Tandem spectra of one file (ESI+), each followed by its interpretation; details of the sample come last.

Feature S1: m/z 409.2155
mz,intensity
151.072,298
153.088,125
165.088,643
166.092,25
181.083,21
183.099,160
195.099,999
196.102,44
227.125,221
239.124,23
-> Unassigned. Retention time: 2.9 min.

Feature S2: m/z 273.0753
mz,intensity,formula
69.033,37,
128.062,34,
141.070,97,C11H9+
143.085,48,
159.080,19,C11H11O+
169.064,98,C12H9O+
171.080,65,C12H11O+
173.096,22,
197.059,143,C13H9O2+ (C2H4O3 lost)
199.075,332,C13H11O2+ (C2H2O3 lost)
200.079,21,
215.070,39,C13H11O3+ (C2H2O2 lost)
217.085,19,C13H13O3+ (C2O2 lost)
225.054,42,
227.070,244,C14H11O3+ (CH2O2 lost)
229.085,228,C14H13O3+ (CO2 lost)
230.089,20,
231.064,52,C13H11O4+ (C2H2O lost)
245.080,82,C14H13O4+ (CO lost)
255.065,677,C15H11O4+ (H2O lost)
256.068,57,
273.075,999,C15H13O5+ precursor
-> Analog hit: Psoromic acid | COc1cc(C(=O)O)c2c(c1C)OC(=O)c1c(C)cc(O)c(C=O)c1O2 | [M+H]+ | delta -86.0004 | -C3H2O3. So [M+H]+ of C15H12O5. The formula is firmer than the structure. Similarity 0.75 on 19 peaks. Retention time: 3.6 min.

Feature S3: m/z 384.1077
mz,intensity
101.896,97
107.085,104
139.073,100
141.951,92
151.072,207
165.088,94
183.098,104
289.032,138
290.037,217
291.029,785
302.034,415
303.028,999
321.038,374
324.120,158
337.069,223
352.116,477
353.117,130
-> No confident match or formula. Retention time: 1.5 min.

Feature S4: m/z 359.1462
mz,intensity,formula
81.070,11,C6H9+
95.049,16,C6H7O+
95.085,10,C7H11+
123.044,17,C7H7O2+
145.101,21,C11H13+
159.065,14,C7H11O4+
163.036,34,C7H8NaO3+
173.132,19,C13H17+
201.088,136,C11H14NaO2+
201.127,37,C14H17O+
203.104,17,C11H16NaO2+
213.127,10,C15H17O+
217.085,11,C13H13O3+
219.099,110,C11H16NaO3+
219.137,31,C14H19O2+
295.168,13,
313.180,11,
323.163,23,
341.135,15,C18H22NaO5+ (H2O lost)
341.174,33,
342.042,50,
359.146,999,C18H24NaO6+ precursor
-> C18H24NaO6+; most likely C18H24O6 as [M+Na]+. No structure assigned. (p = 0.95). Retention time: 3.6 min.

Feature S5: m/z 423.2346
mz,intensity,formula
72.081,7,
89.060,13,C4H9O2+
133.086,7,C6H13O3+
167.031,22,C6H8NaO4+
261.182,127,C15H26NaO2+
262.186,13,
263.161,84,C14H24NaO3+
264.165,7,
376.215,6,
387.215,23,
404.212,10,
405.225,134,C21H34NaO6+ (H2O lost)
406.228,22,
423.235,999,C21H36NaO7+ precursor
-> C21H36NaO7+; most likely C21H36O7 as [M+Na]+. No structure assigned. (p = 0.97). Retention time: 3.6 min.

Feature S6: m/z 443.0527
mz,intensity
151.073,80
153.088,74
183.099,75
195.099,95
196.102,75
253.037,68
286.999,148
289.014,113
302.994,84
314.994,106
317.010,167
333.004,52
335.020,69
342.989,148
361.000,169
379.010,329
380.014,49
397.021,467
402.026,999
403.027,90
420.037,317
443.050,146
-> Unassigned. Retention time: 2.8 min.

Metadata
Source: Alternaria
Instrument: Q Exactive
Material: fungal culture extract
Method: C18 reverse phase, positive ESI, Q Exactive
Extract: ethyl acetate
Time: 3 weeks
Title: Chemical and Genetic Fungal Diversity
MassIVE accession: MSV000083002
